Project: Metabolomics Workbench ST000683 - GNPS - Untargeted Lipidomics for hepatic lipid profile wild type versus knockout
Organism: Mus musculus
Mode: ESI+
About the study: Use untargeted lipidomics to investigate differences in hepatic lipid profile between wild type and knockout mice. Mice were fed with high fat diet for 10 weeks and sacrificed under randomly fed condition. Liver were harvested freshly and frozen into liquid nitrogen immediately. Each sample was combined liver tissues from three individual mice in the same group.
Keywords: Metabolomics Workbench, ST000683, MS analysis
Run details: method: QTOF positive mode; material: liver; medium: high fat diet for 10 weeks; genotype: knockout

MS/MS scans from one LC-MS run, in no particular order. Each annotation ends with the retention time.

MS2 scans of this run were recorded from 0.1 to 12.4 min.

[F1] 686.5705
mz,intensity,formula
293.2273,7,C22H29+
311.2379,12,C22H31O+
339.2902,16,C21H39O3+
341.3054,100,C21H41O3+
385.2746,19,C25H37O3+
651.5363,16,C43H71O4+ (loss of H2O + NH3)
669.5472,27,C43H73O5+ (loss of NH3)
686.5720,66,precursor
Interpretation: diacylglycerol; DG 18:0_22:6; C43H72O5; [M+NH4]+. Double-bond positions are not determined. RT 7.9 min.

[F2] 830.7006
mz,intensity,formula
184.0735,77,C5H15NO4P+
197.0809,6,C10H13O4+
632.6529,6,
647.4959,18,C36H72O7P+ (loss of C12H25N)
650.6461,40,C42H84NO3+ (loss of C6H13O4P)
668.6567,100,C42H86NO4+ (loss of C6H11O3P)
770.5014,5,
770.5815,5,
771.4900,27,
787.5510,8,
787.5821,7,
812.6873,13,C48H95NO6P+ (loss of H2O)
813.6390,12,
823.6697,9,
Interpretation: ether phosphatidylcholine; PC O-40:1; C48H96NO7P; [M+H]+. Sum composition; the individual chains are not resolved. RT 8.2 min.

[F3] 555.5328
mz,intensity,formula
85.1017,3,
285.2462,9,
313.2734,58,C19H37O3+
537.5258,100,C35H69O3+ (loss of H2O)
538.5406,6,
555.5347,45,precursor
Interpretation: Composition C35H71O4+; not identified further. Class: Glycerolipids. RT 8.4 min.

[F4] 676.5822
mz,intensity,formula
203.1783,5,C15H23+
269.2280,7,C20H29+
287.2365,13,C20H31O+
355.3200,78,C22H43O3+
361.2744,14,C23H37O3+
616.1766,21,
617.1780,4,
641.5469,15,C42H73O4+ (loss of H2O + NH3)
659.5604,28,C42H75O5+ (loss of NH3)
676.5827,100,precursor
Interpretation: Lipid: DG 19:0_20:4 (C42H74O5, [M+NH4]+). Double-bond positions are not determined. RT 8.3 min.

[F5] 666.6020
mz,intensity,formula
339.2896,58,C21H39O3+
367.3206,60,C23H43O3+
631.5648,100,C41H75O4+ (loss of H2O + NH3)
649.5764,15,C41H77O5+ (loss of NH3)
666.6023,21,precursor
Interpretation: Fragments are those of a diacylglycerol. Mass fits DG 18:1_20:1, C41H76O5, as [M+NH4]+. RT 8.5 min.

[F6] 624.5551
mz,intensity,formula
325.2725,9,C20H37O3+
327.2890,26,C20H39O3+
337.2737,22,C21H37O3+
339.2889,13,C21H39O3+
589.5196,100,C38H69O4+ (loss of H2O + NH3)
607.5312,7,C38H71O5+ (loss of NH3)
624.5573,37,precursor
Interpretation: Fragments are those of a diacylglycerol. Mass fits DG 35:2, C38H70O5, as [M+NH4]+. RT 7.9 min.

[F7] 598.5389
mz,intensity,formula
299.2575,17,C18H35O3+
313.2745,25,C19H37O3+
325.2743,25,C20H37O3+
339.2909,20,C21H39O3+
563.5037,100,C36H67O4+ (loss of H2O + NH3)
581.5117,7,C36H69O5+ (loss of NH3)
598.5416,32,precursor
Interpretation: diacylglycerol; DG 33:1; C36H68O5; [M+NH4]+. RT 7.7 min.

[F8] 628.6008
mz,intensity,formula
250.2545,2,C17H32N+
252.2678,1,C17H34N+
262.2534,27,C18H32N+
264.2688,17,C18H34N+
280.2624,4,C18H34NO+
282.2802,2,C18H36NO+
328.2948,2,
329.2932,1,
340.2904,2,
341.3010,1,
593.5393,10,
598.5958,2,C41H76NO+ (loss of CH2O)
610.5883,10,C42H76NO+ (loss of H2O)
628.6013,100,precursor
Interpretation: Composition C42H78NO2+; not identified further. RT 8.1 min.

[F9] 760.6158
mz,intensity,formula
184.0729,100,C5H15NO4P+
185.0775,3,
619.6014,56,C41H79O3+ (loss of C2H8NO4P)
Interpretation: Composition C43H87NO7P+; not identified further. Class: Glycerophospholipids. RT 8.3 min.

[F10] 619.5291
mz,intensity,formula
263.2388,3,
337.2737,11,C21H37O3+
339.2896,13,C21H39O3+
509.4712,3,C36H61O+ (loss of C3H10O4)
527.4818,13,C36H63O2+ (loss of C3H8O3)
545.4908,10,C36H65O3+ (loss of C3H6O2)
601.5188,70,C39H69O4+ (loss of H2O)
619.5281,100,precursor
Interpretation: Likely formula C39H70O5 ([M+H]+, ion C39H71O5+). Class: Glycerolipids. RT 7.6 min.

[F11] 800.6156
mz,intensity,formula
184.0734,28,C5H15NO4P+
659.5978,100,C43H79O4+ (loss of C2H8NO4P)
Interpretation: Composition C45H87NO8P+; not identified further. RT 8.0 min.

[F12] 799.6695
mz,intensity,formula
125.0000,1,
184.0733,42,C5H15NO4P+
657.5772,1,
658.5841,19,
781.6593,3,C46H90N2O5P+ (loss of H2O)
797.1172,2,
799.6640,100,precursor
Interpretation: sphingomyelin; SM 41:2;O2; C46H91N2O6P; [M+H]+. RT 7.7 min.

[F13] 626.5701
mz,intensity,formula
313.2739,10,C19H37O3+
327.2904,47,C20H39O3+
339.2904,47,C21H39O3+
353.3057,12,C22H41O3+
591.5353,100,C38H71O4+ (loss of H2O + NH3)
609.5452,10,C38H73O5+ (loss of NH3)
626.5731,32,precursor
Interpretation: [M+NH4]+ of DG 17:0_18:1, C38H72O5 (rule-based lipid annotation). RT 8.2 min.

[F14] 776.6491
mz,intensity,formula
184.0732,16,C5H15NO4P+
503.3717,1,
577.5168,1,
635.5972,26,C41H79O4+ (loss of C3H12NO3P)
776.6494,100,precursor
Interpretation: [M+H]+ of PC O-36:0, C44H90NO7P (rule-based lipid annotation). RT 8.3 min.

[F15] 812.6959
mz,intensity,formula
184.0723,11,
264.2686,23,C18H34N+
614.6217,15,C42H80NO+ (loss of C6H14O7)
627.5340,3,
632.6334,48,C42H82NO2+ (loss of C6H12O6)
650.6414,7,C42H84NO3+ (loss of C6H10O5)
794.6855,100,C48H92NO7+ (loss of H2O)
Interpretation: Likely formula C48H93NO8 ([M+H]+, ion C48H94NO8+). Class: Sphingolipids. RT 8.4 min.

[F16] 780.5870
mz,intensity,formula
184.0743,2,
322.3501,1,
335.3343,1,
361.2743,19,C23H37O3+
389.3055,4,C25H41O3+
392.2914,2,
420.3241,15,
484.2865,2,
575.5032,1,C37H67O4+
597.4845,2,
639.5674,8,C43H75O3+ (loss of C2H8NO4P)
721.4822,3,
762.5941,1,
780.5846,100,precursor
Interpretation: Composition C45H83NO7P+; not identified further. RT 7.9 min.

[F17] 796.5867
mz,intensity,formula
184.0721,4,
369.3355,10,C23H45O3+
616.5983,7,
655.5634,100,C43H75O4+ (loss of C2H8NO4P)
778.6550,15,
796.5862,78,precursor
Interpretation: [M+H]+ of PE 40:4, C45H82NO8P (rule-based lipid annotation). Only the total of carbons and double bonds is known. RT 7.6 min.

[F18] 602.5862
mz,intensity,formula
236.2381,9,C16H30N+
252.2692,3,C17H34N+
264.2691,43,C18H34N+
282.2792,7,C18H36NO+
572.5791,3,C39H74NO+ (loss of CH2O)
584.5786,11,C40H74NO+ (loss of H2O)
602.5873,100,precursor
Interpretation: Composition C40H76NO2+; not identified further. RT 8.0 min.

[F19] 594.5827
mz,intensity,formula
264.2677,14,C18H34N+
282.2777,12,C18H36NO+
292.3036,2,
310.3111,54,C20H40NO+
311.2971,2,
328.3186,20,C20H42NO2+
338.3411,8,C22H44NO+
356.3528,6,C22H46NO2+
576.5690,12,C38H74NO2+ (loss of H2O)
594.5810,100,precursor
Interpretation: Likely formula C38H75NO3 ([M+H]+, ion C38H76NO3+). Class: Fatty Acyls. RT 8.5 min.
Possible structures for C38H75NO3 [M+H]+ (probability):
- 2-(octadecanoylamino)ethyl octadecanoate, CCCCCCCCCCCCCCCCCC(=O)NCCOC(=O)CCCCCCCCCCCCCCCCC (0.18)
- N-(2-hydroxyethyl)-N-octadecanoyloctadecanamide, CCCCCCCCCCCCCCCCCC(=O)N(CCO)C(=O)CCCCCCCCCCCCCCCCC (0.03)
- something else (0.79)

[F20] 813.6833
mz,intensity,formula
86.0979,1,
125.0003,4,C2H6O4P+
184.0730,38,C5H15NO4P+
184.8555,1,
184.9610,2,
185.1672,1,
795.6722,11,C47H92N2O5P+ (loss of H2O)
811.0889,5,
813.6809,100,precursor
Interpretation: [M+H]+ of SM 42:2;O2, C47H93N2O6P (rule-based lipid annotation). RT 7.7 min.

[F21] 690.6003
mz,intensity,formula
299.2737,5,C22H35+
313.2745,4,C19H37O3+
317.2845,9,C22H37O+
337.2749,3,
339.2906,59,C21H39O3+
363.2905,6,C23H39O3+
367.3182,7,C23H43O3+
391.3217,40,C25H43O3+
393.3360,3,
417.3388,5,C27H45O3+
575.5078,4,
655.5658,83,C43H75O4+ (loss of H2O + NH3)
673.5762,66,C43H77O5+ (loss of NH3)
690.6029,100,precursor
Interpretation: Head-group and chain ions give diacylglycerol: DG 18:1_22:3, C43H76O5, [M+NH4]+. Double-bond positions are not determined. RT 8.3 min.

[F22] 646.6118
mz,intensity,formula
250.2529,5,C17H32N+
252.2692,3,
262.2534,39,C18H32N+
264.2688,34,C18H34N+
280.2639,8,C18H34NO+
282.2793,7,C18H36NO+
598.5915,6,C41H76NO+ (loss of CH4O2)
610.5922,24,C42H76NO+ (loss of 2 H2O)
628.6011,100,C42H78NO2+ (loss of H2O)
629.5490,5,
646.6082,30,precursor
Interpretation: Lipid: Cer 42:3;O2 (C42H79NO3, [M+H]+). RT 8.1 min.

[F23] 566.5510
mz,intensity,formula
264.2704,8,C18H34N+
282.2786,40,C18H36NO+
300.2919,6,C18H38NO2+
310.3099,99,C20H40NO+
328.3215,42,C20H42NO2+
548.5367,5,C36H70NO2+ (loss of H2O)
566.5497,100,precursor
Interpretation: Likely formula C36H71NO3 ([M+H]+, ion C36H72NO3+). Class: Fatty Acyls. RT 8.1 min.
Possible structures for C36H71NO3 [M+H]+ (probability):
- N-hexadecanoyl-N-(2-hydroxyethyl)octadecanamide, CCCCCCCCCCCCCCCCCC(=O)N(CCO)C(=O)CCCCCCCCCCCCCCC (0.06)
- CCCCCCCCCCCCCCCCCC(=O)NCCOC(=O)CCCCCCCCCCCCCCC (in silico) (0.03)
- CCCCCCCCCCCCCCCCCC(=O)OCCNC(=O)CCCCCCCCCCCCCCC (in silico) (0.03)
- something else (0.88)

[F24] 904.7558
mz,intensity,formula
277.2165,2,C18H29O2+
489.3576,4,C30H49O5+
575.5029,23,C37H67O4+
587.4657,4,C37H63O5+
589.4826,13,C37H65O5+
613.4813,25,
615.4975,4,C39H67O5+
631.4922,3,C39H67O6+
745.5975,17,C46H81O7+ (loss of C9H21NO)
817.7090,2,
851.7092,8,C55H95O6+ (loss of 2 H2O + NH3)
869.7227,38,C55H97O7+ (loss of H2O + NH3)
887.7265,5,C55H99O8+ (loss of NH3)
904.7558,100,precursor
Interpretation: Likely formula C55H98O8 ([M+NH4]+, ion C55H102NO8+). RT 8.5 min.

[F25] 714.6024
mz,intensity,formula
313.2531,2,C22H33O+
323.2734,2,C24H35+
339.2892,36,C21H39O3+
341.2841,6,C24H37O+
365.3036,2,C23H41O3+
367.3212,5,C23H43O3+
369.3003,10,C22H41O4+
387.2901,4,C25H39O3+
415.3207,18,C27H43O3+
441.3026,3,
623.5065,2,
679.5667,22,C45H75O4+ (loss of H2O + NH3)
697.5744,51,C45H77O5+ (loss of NH3)
714.5979,100,precursor
Interpretation: Head-group and chain ions give diacylglycerol: DG 18:1_24:5, C45H76O5, [M+NH4]+. Chain lengths come from the fragments; sn-positions and double-bond positions are open. RT 8.1 min.

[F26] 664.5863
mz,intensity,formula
263.2375,3,
337.2740,46,C21H37O3+
339.2896,34,C21H39O3+
365.3056,30,C23H41O3+
367.3206,51,C23H43O3+
629.5488,100,C41H73O4+ (loss of H2O + NH3)
647.5603,31,C41H75O5+ (loss of NH3)
664.5857,24,precursor
Interpretation: diacylglycerol; DG 38:3; C41H74O5; [M+NH4]+. RT 8.1 min.

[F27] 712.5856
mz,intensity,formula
241.1963,2,
321.2577,5,C24H33+
337.2737,4,C21H37O3+
339.2880,63,C21H39O3+
413.3054,21,C27H41O3+
677.5495,19,C45H73O4+ (loss of H2O + NH3)
695.5606,47,C45H75O5+ (loss of NH3)
712.5876,100,precursor
Interpretation: diacylglycerol; DG 18:1_24:6; C45H74O5; [M+NH4]+. RT 7.9 min.

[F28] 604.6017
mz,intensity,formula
252.2685,12,C17H34N+
264.2686,75,C18H34N+
282.2793,19,C18H36NO+
340.3569,4,C22H46NO+
574.5915,8,C39H76NO+ (loss of CH2O)
586.5927,29,C40H76NO+ (loss of H2O)
602.6763,2,
604.6016,100,precursor
Interpretation: Composition C40H78NO2+; not identified further. Class: Sphingolipids. RT 8.4 min.

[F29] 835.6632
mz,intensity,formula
184.0733,3,
652.6028,12,
776.5943,21,C44H84NNaO6P+ (loss of C3H9N)
835.6616,100,precursor
Interpretation: [M+Na]+ of SM 42:2;O2, C47H93N2O6P. RT 7.9 min.

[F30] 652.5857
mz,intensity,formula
337.2744,8,C21H37O3+
339.2900,28,C21H39O3+
353.3060,29,C22H41O3+
355.3200,13,C22H43O3+
617.5505,100,C40H73O4+ (loss of H2O + NH3)
635.5626,8,C40H75O5+ (loss of NH3)
652.5882,51,precursor
Interpretation: [M+NH4]+ of DG 37:2, C40H74O5 (rule-based lipid annotation). Only the total of carbons and double bonds is known. RT 8.3 min.

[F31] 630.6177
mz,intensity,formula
252.2688,13,C17H34N+
264.2681,64,C18H34N+
282.2791,21,C18H36NO+
600.6089,9,C41H78NO+ (loss of CH2O)
612.6073,32,C42H78NO+ (loss of H2O)
628.6065,3,
630.6167,100,precursor
Interpretation: Composition C42H80NO2+; not identified further. Class: Sphingolipids. RT 8.4 min.
